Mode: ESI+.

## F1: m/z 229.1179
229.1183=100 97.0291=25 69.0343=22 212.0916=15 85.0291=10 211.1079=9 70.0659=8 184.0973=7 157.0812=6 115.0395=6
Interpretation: Composition C10H17N2O4+; not identified further. RT 1.7 min.
Peak assignments: 69.0343: C4H5O+; 70.0659: C4H8N+; 85.0291: C4H5O2+; 97.0291: C5H5O2+; 115.0395: C5H7O3+; 184.0973: C9H14NO3+ (CH3NO lost); 211.1079: C10H15N2O3+ (H2O lost); 229.1183: C10H17N2O4+ (precursor)

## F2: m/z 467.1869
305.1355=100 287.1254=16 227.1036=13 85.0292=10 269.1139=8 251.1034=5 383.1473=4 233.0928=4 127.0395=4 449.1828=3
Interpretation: Composition C18H31N2O12+; not identified further. RT 1.7 min.
Peak assignments: 85.0292: C4H5O2+; 227.1036: C10H15N2O4+; 233.0928: C12H13N2O3+; 251.1034: C12H15N2O4+; 269.1139: C12H17N2O5+; 287.1254: C12H19N2O6+; 305.1355: C12H21N2O7+; 383.1473: C17H23N2O8+ (CH8O4 lost)

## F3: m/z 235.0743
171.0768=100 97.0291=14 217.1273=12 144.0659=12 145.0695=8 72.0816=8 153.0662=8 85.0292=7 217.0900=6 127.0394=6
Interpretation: Formula only (level 4): C8H14N2O4S, [M+H]+. RT 1.7 min.
Peak assignments: 72.0816: C4H10N+; 85.0292: C4H5O2+; 97.0291: C5H5O2+; 127.0394: C6H7O3+; 144.0659: C6H10NO3+ (C2H5NOS lost); 145.0695: C7H13OS+ (CH2N2O3 lost); 153.0662: C7H9N2O2+ (CH6O2S lost); 171.0768: C7H11N2O3+ (CH4OS lost)

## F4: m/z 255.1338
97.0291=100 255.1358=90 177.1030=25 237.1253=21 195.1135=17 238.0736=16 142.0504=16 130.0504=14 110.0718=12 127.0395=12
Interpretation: Composition C12H19N2O4+; not identified further. RT 1.8 min.
Peak assignments: 97.0291: C5H5O2+; 127.0395: C6H7O3+; 130.0504: C5H8NO3+; 142.0504: C6H8NO3+; 177.1030: C10H13N2O+ (C2H6O3 lost); 195.1135: C10H15N2O2+ (C2H4O2 lost); 237.1253: C12H17N2O3+ (H2O lost); 255.1358: C12H19N2O4+ (precursor)

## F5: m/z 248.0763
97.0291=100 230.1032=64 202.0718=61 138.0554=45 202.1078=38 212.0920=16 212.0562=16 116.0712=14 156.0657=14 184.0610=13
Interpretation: Composition C9H14NO7+; not identified further. Likely class: Carboxylic acids and derivatives. RT 1.7 min.
Peak assignments: 97.0291: C5H5O2+; 116.0712: C5H10NO2+; 138.0554: C7H8NO2+; 156.0657: C7H10NO3+ (C2H4O4 lost); 184.0610: C8H10NO4+ (CH2O2 + H2O lost); 202.0718: C8H12NO5+ (CH2O2 lost); 212.0562: C9H10NO5+ (2 H2O lost)

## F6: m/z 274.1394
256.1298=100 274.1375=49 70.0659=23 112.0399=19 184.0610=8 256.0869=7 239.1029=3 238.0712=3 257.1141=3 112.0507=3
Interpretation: Composition C11H20N3O5+; not identified further. RT 1.7 min.
Peak assignments: 70.0659: C4H8N+; 112.0399: C5H6NO2+; 184.0610: C8H10NO4+ (C3H10N2O lost); 256.1298: C11H18N3O4+ (H2O lost)

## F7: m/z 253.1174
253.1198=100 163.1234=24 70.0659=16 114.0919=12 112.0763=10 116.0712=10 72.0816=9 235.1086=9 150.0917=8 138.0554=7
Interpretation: Composition C12H17N2O4+; not identified further. RT 1.7 min.
Peak assignments: 70.0659: C4H8N+; 72.0816: C4H10N+; 112.0763: C6H10NO+; 114.0919: C6H12NO+; 116.0712: C5H10NO2+; 138.0554: C7H8NO2+; 150.0917: C9H12NO+; 163.1234: C10H15N2+ (C2H2O4 lost); 235.1086: C12H15N2O3+ (H2O lost); 253.1198: C12H17N2O4+ (precursor)

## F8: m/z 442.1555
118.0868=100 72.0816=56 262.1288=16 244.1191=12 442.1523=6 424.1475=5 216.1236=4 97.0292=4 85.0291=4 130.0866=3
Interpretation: Level 4: C16H28NO13+. RT 1.8 min.
Peak assignments: 72.0816: C4H10N+; 85.0291: C4H5O2+; 97.0292: C5H5O2+; 118.0868: C5H12NO2+; 216.1236: C10H18NO4+; 244.1191: C11H18NO5+; 262.1288: C11H20NO6+; 424.1475: C16H26NO12+ (H2O lost); 442.1523: C16H28NO13+ (precursor)

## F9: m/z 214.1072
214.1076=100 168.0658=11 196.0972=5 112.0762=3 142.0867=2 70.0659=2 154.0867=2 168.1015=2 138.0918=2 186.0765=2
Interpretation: Composition C10H16NO4+; not identified further. RT 1.7 min.
Peak assignments: 70.0659: C4H8N+; 112.0762: C6H10NO+; 138.0918: C8H12NO+ (C2H4O3 lost); 142.0867: C7H12NO2+ (C3H4O2 lost); 154.0867: C8H12NO2+ (C2H4O2 lost); 168.0658: C8H10NO3+ (C2H6O lost); 186.0765: C8H12NO4+ (C2H4 lost); 196.0972: C10H14NO3+ (H2O lost); 214.1076: C10H16NO4+ (precursor)

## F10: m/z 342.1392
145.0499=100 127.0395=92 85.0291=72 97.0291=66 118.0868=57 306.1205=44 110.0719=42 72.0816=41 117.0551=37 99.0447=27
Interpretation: Composition C12H24NO10+; not identified further. RT 1.7 min.
Peak assignments: 85.0291: C4H5O2+; 97.0291: C5H5O2+; 99.0447: C5H7O2+; 117.0551: C5H9O3+; 127.0395: C6H7O3+; 145.0499: C6H9O4+; 306.1205: C12H20NO8+ (2 H2O lost)

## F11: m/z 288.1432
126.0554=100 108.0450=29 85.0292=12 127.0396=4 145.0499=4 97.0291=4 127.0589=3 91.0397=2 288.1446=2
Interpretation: Composition C13H22NO6+; not identified further. RT 1.7 min.
Peak assignments: 85.0292: C4H5O2+; 108.0450: C6H6NO+; 126.0554: C6H8NO2+; 127.0396: C6H7O3+; 145.0499: C6H9O4+; 288.1446: C13H22NO6+ (precursor)

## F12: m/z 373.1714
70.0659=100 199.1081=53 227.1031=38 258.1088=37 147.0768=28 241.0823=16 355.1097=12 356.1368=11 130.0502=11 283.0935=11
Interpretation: Likely formula C15H24N4O7 ([M+H]+, ion C15H25N4O7+). Likely class: Carboxylic acids and derivatives. RT 1.7 min.
Peak assignments: 70.0659: C4H8N+; 130.0502: C5H8NO3+; 147.0768: C5H11N2O3+; 199.1081: C9H15N2O3+; 227.1031: C10H15N2O4+; 241.0823: C10H13N2O5+; 258.1088: C10H16N3O5+; 283.0935: C12H15N2O6+ (C3H10N2O lost)

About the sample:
Source given for the study: cereal vinegar sediment (food)
Acquired on: Q Exactive HF-X
Preparation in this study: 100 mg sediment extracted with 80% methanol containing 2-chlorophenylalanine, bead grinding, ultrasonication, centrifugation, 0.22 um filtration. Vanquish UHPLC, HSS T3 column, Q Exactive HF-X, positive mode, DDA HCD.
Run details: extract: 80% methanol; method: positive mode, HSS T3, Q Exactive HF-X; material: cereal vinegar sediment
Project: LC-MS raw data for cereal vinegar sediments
